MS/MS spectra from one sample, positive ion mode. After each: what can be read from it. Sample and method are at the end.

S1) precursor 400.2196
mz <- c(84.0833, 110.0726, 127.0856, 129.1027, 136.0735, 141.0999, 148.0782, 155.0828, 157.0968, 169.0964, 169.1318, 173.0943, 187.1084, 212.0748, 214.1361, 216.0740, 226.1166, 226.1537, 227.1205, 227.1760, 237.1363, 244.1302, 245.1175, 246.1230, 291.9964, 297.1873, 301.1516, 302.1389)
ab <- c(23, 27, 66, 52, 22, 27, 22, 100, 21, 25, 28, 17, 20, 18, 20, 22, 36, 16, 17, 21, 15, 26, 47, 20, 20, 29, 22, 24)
label <- c(NA, "C5H8N3+", NA, "C6H13N2O+", "C3H10N3O3+", NA, NA, "C7H11N2O2+", NA, "C6H11N5O+•", NA, NA, "C8H15N2O3+", NA, "C13H16N3+ (loss of C4H14N2O6)", "C6H10N5O4+ (loss of C11H20O2)", "C5H16N5O5+ (loss of C12H14O)", "C6H20N5O4+ (loss of C11H10O2)", NA, "C12H23N2O2+ (loss of C5H7N3O4)", "C11H17N4O2+ (loss of C6H13NO4)", "C10H18N3O4+ (loss of C7H12N2O2)", NA, NA, NA, NA, "C12H21N4O5+ (loss of C5H9NO)", "C15H18N4O3+•")
Result: The ion is C17H30N5O6+. This ion alone may not settle the call. Eluted at 82 s.

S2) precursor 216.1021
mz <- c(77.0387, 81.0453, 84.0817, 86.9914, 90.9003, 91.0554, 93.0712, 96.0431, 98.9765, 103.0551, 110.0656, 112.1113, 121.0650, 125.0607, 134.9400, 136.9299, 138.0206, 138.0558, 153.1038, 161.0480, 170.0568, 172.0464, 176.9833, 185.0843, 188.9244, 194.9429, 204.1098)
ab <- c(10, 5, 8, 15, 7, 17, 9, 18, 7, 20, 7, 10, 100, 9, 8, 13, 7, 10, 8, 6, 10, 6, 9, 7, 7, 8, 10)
label <- c("C6H5+ (loss of C7H9NO2)", NA, "C5H10N+ (loss of C8H4O2)", NA, NA, "C7H7+ (loss of C6H7NO2)", "C7H9+ (loss of C6H5NO2)", NA, NA, "C8H7+ (loss of C5H7NO2)", NA, NA, "C8H9O+ (loss of C5H5NO)", "C7H9O2+ (loss of C6H5N)", NA, NA, NA, "C7H8NO2+ (loss of C6H6)", NA, NA, NA, NA, NA, NA, NA, NA, NA)
Result: The ion is C13H14NO2+. Eluted at 104 s.

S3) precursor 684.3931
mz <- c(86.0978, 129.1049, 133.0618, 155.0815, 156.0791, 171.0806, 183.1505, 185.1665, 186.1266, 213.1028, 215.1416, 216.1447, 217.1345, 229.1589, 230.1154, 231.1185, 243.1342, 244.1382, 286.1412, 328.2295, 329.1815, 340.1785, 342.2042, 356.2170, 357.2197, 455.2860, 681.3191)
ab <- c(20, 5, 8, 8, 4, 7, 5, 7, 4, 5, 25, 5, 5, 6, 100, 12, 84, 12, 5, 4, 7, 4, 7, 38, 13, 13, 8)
label <- c("C5H12N+", NA, "C4H9N2O3+", NA, NA, "C12H11O+", "C10H19N2O+", "C10H21N2O+", NA, "C13H13N2O+", "C10H19N2O3+", NA, "C13H17N2O+", NA, NA, NA, NA, NA, "C12H20N3O5+", "C21H30NO2+", NA, NA, NA, "C12H30N5O7+", NA, NA, NA)
Result: Ion C31H54N7O10+, likely [M+H]+ of C31H53N7O10; structure open. Likely class: Carboxylic acids and derivatives. Eluted at 152 s.

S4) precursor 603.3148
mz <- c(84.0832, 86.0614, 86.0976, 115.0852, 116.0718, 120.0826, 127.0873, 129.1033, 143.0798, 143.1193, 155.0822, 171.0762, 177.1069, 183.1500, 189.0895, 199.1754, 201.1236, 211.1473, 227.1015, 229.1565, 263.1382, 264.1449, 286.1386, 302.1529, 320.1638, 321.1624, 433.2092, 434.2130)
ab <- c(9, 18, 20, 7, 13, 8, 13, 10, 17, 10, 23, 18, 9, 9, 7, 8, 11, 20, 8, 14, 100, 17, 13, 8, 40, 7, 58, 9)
label <- c(NA, "C4H8NO+", "C5H12N+", NA, "C5H10NO2+", NA, "C6H11N2O+", "C6H13N2O+", NA, "C7H15N2O+", "C7H11N2O2+", "C5H9N5O2+•", NA, "C10H19N2O+", "C8H9N6+", NA, NA, NA, NA, "C11H21N2O3+", NA, "C11H22NO6+", "C7H20N5O7+", "C16H20N3O3+", NA, "C20H21N2O2+", NA, NA)
Result: Ion C29H43N6O8+, likely [M+H]+ of C29H42N6O8; structure open. Likely class: Carboxylic acids and derivatives. Eluted at 159 s.

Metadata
Source given for the study: multiple bacteria species
Acquired on: maXis
Material: bacterial culture
Time: 72 h anaerobic incubation
Method: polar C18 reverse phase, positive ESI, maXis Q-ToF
Medium: fecal culture medium with bile salts
Strain: Collinsella sp. 4_8_47FAA
Extract: methanol
Project: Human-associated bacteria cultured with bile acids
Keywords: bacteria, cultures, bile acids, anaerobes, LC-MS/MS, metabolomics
